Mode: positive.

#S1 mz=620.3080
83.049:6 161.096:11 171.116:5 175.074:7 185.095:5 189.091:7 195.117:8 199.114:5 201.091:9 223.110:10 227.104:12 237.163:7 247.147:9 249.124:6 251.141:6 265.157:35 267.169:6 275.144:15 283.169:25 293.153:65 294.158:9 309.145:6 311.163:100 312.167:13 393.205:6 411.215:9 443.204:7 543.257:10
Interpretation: Likely formula C32H42O11 ([M+NH4]+, ion C32H46NO11+). Class: Prenol lipids. Elutes at 388 s.
Fragment ions: 543.257 C30H39O9+ (C2H7NO2 lost) | 411.215 C25H31O5+ | 393.205 C25H29O4+ | 311.163 C20H23O3+ | 293.153 C20H21O2+ | 283.169 C19H23O2+ | 275.144 C20H19O+ | 265.157 C19H21O+ | 247.147 C19H19+ | 237.163 C18H21+ | 201.091 C13H13O2+ | 195.117 C15H15+ | 189.091 C12H13O2+ | 185.095 C13H13O+ | 161.096 C11H13O+ | 83.049 C5H7O+

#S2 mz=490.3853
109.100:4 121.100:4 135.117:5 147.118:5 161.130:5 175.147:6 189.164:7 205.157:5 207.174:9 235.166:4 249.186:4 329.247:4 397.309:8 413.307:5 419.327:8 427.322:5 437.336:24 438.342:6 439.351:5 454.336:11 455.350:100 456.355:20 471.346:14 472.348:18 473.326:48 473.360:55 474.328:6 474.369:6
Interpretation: Unassigned. Elutes at 351 s.

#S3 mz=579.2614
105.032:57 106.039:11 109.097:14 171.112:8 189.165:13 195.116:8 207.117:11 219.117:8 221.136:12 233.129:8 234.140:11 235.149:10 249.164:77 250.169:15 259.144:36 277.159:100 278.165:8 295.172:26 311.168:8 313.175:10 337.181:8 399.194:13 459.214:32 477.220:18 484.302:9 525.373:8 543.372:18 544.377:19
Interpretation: Composition C33H39O9+; not identified further. Class: Prenol lipids. Elutes at 351 s.
Fragment ions: 459.214 C29H31O5+ | 399.194 C27H27O3+ | 337.181 C22H25O3+ | 277.159 C20H21O+ | 249.164 C19H21+ | 235.149 C18H19+ | 234.140 C18H18+• | 219.117 C17H15+ | 207.117 C16H15+ | 195.116 C15H15+

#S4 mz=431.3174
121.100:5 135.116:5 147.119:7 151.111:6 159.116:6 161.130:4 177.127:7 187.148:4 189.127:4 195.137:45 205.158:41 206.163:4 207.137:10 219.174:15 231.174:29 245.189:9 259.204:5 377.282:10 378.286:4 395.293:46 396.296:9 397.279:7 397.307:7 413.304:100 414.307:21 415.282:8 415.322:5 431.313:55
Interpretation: Composition C27H43O4+; not identified further. Elutes at 370 s.
Fragment ions: 431.313 precursor | 413.304 C27H41O3+ (H2O lost) | 395.293 C27H39O2+ (2 H2O lost) | 377.282 C27H37O+ (3 H2O lost) | 259.204 C18H27O+ | 245.189 C17H25O+ | 231.174 C16H23O+ | 219.174 C15H23O+ | 205.158 C14H21O+ | 195.137 C12H19O2+ | 187.148 C14H19+ | 177.127 C12H17O+ | 151.111 C10H15O+

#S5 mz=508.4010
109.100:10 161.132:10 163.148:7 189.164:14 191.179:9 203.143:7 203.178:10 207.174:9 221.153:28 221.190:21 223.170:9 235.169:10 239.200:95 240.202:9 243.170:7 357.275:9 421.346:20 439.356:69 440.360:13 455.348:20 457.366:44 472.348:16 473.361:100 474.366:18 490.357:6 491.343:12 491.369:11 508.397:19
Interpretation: Likely formula C30H50O5 ([M+NH4]+, ion C30H54NO5+). Elutes at 365 s.
Fragment ions: 508.397 precursor | 473.361 C30H49O4+ (H2O + NH3 lost) | 239.200 C15H27O2+ | 235.169 C15H23O2+ | 223.170 C14H23O2+ | 221.190 C15H25O+ | 221.153 C14H21O2+ | 207.174 C14H23O+ | 203.143 C14H19O+ | 109.100 C8H13+

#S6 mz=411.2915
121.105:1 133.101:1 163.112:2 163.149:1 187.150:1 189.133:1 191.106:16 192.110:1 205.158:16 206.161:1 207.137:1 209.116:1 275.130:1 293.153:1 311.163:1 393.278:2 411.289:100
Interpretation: Best ion formula, uncertain: C27H39O3+. Elutes at 361 s.
Fragment ions: 411.289 precursor | 393.278 C27H37O2+ (H2O lost) | 311.163 C20H23O3+ | 207.137 C13H19O2+ | 205.158 C14H21O+ | 191.106 C12H15O2+ | 163.112 C11H15O+

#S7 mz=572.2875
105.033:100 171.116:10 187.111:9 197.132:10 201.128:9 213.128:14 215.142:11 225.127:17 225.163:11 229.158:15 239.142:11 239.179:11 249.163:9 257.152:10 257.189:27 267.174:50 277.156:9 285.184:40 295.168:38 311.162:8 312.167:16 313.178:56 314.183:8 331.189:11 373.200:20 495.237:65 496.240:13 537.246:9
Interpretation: Likely formula C31H38O9 ([M+NH4]+, ion C31H42NO9+). Elutes at 363 s.
Fragment ions: 537.246 C31H37O8+ (H2O + NH3 lost) | 495.237 C29H35O7+ (C2H7NO2 lost) | 373.200 C22H29O5+ | 331.189 C20H27O4+ | 311.162 C20H23O3+ | 295.168 C20H23O2+ | 285.184 C19H25O2+ | 267.174 C19H23O+ | 257.189 C18H25O+ | 249.163 C19H21+ | 239.179 C18H23+ | 239.142 C17H19O+ | 229.158 C16H21O+ | 225.163 C17H21+ | 225.127 C16H17O+ | 215.142 C15H19O+ | 213.128 C15H17O+ | 201.128 C14H17O+ | 197.132 C15H17+ | 187.111 C13H15O+ | 171.116 C13H15+ | 105.033 C7H5O+

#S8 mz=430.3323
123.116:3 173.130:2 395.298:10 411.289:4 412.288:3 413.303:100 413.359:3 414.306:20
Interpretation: Likely formula C27H40O3 ([M+NH4]+, ion C27H44NO3+). Elutes at 382 s.
Fragment ions: 413.303 C27H41O3+ (NH3 lost)

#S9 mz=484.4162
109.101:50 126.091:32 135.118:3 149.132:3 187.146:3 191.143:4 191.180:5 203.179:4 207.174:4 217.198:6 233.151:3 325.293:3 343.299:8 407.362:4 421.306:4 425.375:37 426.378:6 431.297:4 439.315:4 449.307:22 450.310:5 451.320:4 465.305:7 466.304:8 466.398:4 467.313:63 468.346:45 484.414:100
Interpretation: No confident match or formula. Elutes at 378 s.

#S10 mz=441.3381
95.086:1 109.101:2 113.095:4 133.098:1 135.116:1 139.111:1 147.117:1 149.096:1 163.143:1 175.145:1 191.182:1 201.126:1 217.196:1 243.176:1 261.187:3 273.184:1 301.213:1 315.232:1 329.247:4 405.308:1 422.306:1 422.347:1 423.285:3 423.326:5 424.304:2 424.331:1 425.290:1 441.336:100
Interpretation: Composition C29H45O3+; not identified further. Elutes at 378 s.
Fragment ions: 441.336 precursor | 423.326 C29H43O2+ (H2O lost) | 329.247 C22H33O2+ | 315.232 C21H31O2+ | 273.184 C18H25O2+ | 217.196 C16H25+ | 201.126 C14H17O+ | 149.096 C10H13O+ | 147.117 C11H15+ | 139.111 C9H15O+ | 113.095 C7H13O+ | 109.101 C8H13+ | 95.086 C7H11+

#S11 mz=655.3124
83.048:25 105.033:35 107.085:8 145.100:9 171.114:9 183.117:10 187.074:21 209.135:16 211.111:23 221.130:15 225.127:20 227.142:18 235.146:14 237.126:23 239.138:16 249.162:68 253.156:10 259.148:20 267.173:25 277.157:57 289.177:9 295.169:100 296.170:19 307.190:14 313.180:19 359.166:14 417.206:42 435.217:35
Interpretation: No annotation. Elutes at 363 s.

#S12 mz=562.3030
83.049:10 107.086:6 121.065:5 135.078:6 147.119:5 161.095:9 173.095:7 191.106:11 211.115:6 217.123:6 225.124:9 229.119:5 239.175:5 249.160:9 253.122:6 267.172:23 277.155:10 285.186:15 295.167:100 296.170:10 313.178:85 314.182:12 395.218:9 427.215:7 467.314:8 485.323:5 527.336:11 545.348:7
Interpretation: No confident match or formula. Elutes at 377 s.

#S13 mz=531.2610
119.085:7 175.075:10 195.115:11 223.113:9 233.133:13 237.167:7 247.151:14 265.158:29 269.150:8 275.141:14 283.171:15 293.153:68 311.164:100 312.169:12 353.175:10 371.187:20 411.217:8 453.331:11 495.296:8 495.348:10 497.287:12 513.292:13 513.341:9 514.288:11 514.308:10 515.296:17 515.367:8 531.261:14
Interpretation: Composition C29H39O9+; not identified further. Elutes at 359 s.
Fragment ions: 531.261 precursor | 411.217 C25H31O5+ | 371.187 C22H27O5+ | 353.175 C22H25O4+ | 311.164 C20H23O3+ | 293.153 C20H21O2+ | 265.158 C19H21O+ | 233.133 C18H17+ | 223.113 C16H15O+ | 175.075 C11H11O2+ | 119.085 C9H11+
Ranked candidates for C29H40O10 [M+H-H2O]+: Ajugamarin A 1, CC=C(C)C(=O)OC1CCC2(CO2)C2(COC(C)=O)C(OC(C)=O)CC(C)C(C)(CC(O)C3=CC(=O)OC3)C12 (0.13) | other (0.87)

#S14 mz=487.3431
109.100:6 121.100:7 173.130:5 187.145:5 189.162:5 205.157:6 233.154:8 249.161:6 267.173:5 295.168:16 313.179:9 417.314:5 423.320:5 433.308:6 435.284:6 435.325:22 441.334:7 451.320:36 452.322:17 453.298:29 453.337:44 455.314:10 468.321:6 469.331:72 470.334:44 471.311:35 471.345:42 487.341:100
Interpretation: Composition C30H47O5+; not identified further. Elutes at 374 s.
Fragment ions: 487.341 precursor | 471.311 C29H43O5+ (CH4 lost) | 469.331 C30H45O4+ (H2O lost) | 455.314 C29H43O4+ (CH4O lost) | 453.298 C29H41O4+ (CH6O lost) | 451.320 C30H43O3+ (2 H2O lost) | 441.334 C29H45O3+ (CH2O2 lost) | 433.308 C30H41O2+ (3 H2O lost) | 313.179 C20H25O3+ | 267.173 C19H23O+ | 233.154 C15H21O2+

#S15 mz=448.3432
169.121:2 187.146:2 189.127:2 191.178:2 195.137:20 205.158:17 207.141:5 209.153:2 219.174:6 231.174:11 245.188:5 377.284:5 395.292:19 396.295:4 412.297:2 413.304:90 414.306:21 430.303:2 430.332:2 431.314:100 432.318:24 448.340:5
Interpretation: Composition C27H46NO4+; not identified further. Elutes at 371 s.
Fragment ions: 448.340 precursor | 431.314 C27H43O4+ (NH3 lost) | 413.304 C27H41O3+ (H2O + NH3 lost) | 377.284 C27H37O+ (H9NO3 lost) | 231.174 C16H23O+ | 219.174 C15H23O+ | 205.158 C14H21O+ | 195.137 C12H19O2+

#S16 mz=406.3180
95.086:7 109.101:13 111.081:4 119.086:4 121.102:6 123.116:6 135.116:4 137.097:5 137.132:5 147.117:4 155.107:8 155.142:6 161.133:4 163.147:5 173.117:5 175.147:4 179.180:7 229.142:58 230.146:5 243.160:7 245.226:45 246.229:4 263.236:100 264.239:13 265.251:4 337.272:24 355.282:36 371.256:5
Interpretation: Likely formula C21H40O6 ([M+NH4]+, ion C21H44NO6+). Elutes at 381 s.
Fragment ions: 263.236 C18H31O+ | 245.226 C18H29+ | 179.180 C13H23+ | 173.117 C9H17O3+ | 155.142 C10H19O+ | 155.107 C9H15O2+ | 137.132 C10H17+ | 109.101 C8H13+ | 95.086 C7H11+

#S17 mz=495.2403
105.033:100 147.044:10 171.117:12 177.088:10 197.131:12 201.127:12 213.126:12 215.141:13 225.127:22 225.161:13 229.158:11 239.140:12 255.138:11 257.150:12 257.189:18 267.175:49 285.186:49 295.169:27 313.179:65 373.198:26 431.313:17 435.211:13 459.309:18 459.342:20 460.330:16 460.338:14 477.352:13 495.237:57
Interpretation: Composition C29H35O7+; not identified further. Elutes at 364 s.
Fragment ions: 495.237 precursor | 313.179 C20H25O3+ | 295.169 C20H23O2+ | 285.186 C19H25O2+ | 267.175 C19H23O+ | 257.189 C18H25O+ | 255.138 C17H19O2+ | 229.158 C16H21O+ | 225.127 C16H17O+ | 201.127 C14H17O+ | 171.117 C13H15+ | 147.044 C9H7O2+ | 105.033 C7H5O+

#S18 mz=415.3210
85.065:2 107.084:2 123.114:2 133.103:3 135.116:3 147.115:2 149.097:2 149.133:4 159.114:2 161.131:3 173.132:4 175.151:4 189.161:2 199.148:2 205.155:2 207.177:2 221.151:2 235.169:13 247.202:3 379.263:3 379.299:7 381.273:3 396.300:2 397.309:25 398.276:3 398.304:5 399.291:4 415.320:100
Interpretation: Composition C27H43O3+; not identified further. Elutes at 386 s.
Fragment ions: 415.320 precursor | 399.291 C26H39O3+ (CH4 lost) | 397.309 C27H41O2+ (H2O lost) | 379.299 C27H39O+ (2 H2O lost) | 235.169 C15H23O2+ | 199.148 C15H19+ | 173.132 C13H17+ | 149.097 C10H13O+ | 85.065 C5H9O+

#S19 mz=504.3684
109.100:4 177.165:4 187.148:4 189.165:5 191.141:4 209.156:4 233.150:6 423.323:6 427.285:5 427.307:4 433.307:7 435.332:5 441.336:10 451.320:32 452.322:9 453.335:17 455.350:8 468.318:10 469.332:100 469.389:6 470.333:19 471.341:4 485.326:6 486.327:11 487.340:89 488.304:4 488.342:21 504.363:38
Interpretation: Likely formula C30H46O5 ([M+NH4]+, ion C30H50NO5+). Elutes at 364 s.
Fragment ions: 504.363 precursor | 487.340 C30H47O5+ (NH3 lost) | 469.332 C30H45O4+ (H2O + NH3 lost) | 451.320 C30H43O3+ (2 H2O + NH3 lost) | 441.336 C29H45O3+ (CH5NO2 lost) | 427.285 C27H39O4+ (C3H11NO lost) | 423.323 C29H43O2+ (CH7NO3 lost) | 187.148 C14H19+

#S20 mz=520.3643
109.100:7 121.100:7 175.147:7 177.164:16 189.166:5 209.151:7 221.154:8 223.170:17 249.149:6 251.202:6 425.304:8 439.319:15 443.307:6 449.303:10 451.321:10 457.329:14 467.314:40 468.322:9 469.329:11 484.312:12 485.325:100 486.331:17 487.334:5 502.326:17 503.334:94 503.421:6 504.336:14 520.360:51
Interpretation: Likely formula C30H46O6 ([M+NH4]+, ion C30H50NO6+). Elutes at 372 s.
Fragment ions: 520.360 precursor | 503.334 C30H47O6+ (NH3 lost) | 486.331 C30H46O5+• | 485.325 C30H45O5+ (H2O + NH3 lost) | 467.314 C30H43O4+ (2 H2O + NH3 lost) | 457.329 C29H45O4+ (CH5NO2 lost) | 449.303 C30H41O3+ (H9NO3 lost) | 439.319 C29H43O3+ (CH7NO3 lost) | 425.304 C28H41O3+ (C2H9NO3 lost) | 251.202 C16H27O2+ | 249.149 C15H21O3+ | 223.170 C14H23O2+ | 221.154 C14H21O2+ | 177.164 C13H21+

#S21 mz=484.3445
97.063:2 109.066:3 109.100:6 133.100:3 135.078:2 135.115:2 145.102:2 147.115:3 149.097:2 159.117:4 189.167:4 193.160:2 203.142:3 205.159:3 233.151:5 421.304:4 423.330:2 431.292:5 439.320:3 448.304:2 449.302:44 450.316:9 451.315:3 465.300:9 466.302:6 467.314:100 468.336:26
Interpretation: Composition C30H46NO4+; not identified further. Elutes at 384 s.
Fragment ions: 467.314 C30H43O4+ (NH3 lost) | 431.292 C30H39O2+ (2 H2O + NH3 lost)

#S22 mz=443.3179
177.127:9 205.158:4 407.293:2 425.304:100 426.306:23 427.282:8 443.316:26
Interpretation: Not annotated. Elutes at 371 s.

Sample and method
Source given for the study: eudicotyledons
Instrument: Maxis II q-TOF
Preparation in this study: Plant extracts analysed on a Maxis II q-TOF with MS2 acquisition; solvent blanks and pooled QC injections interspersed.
Dataset: Various plant parts
MassIVE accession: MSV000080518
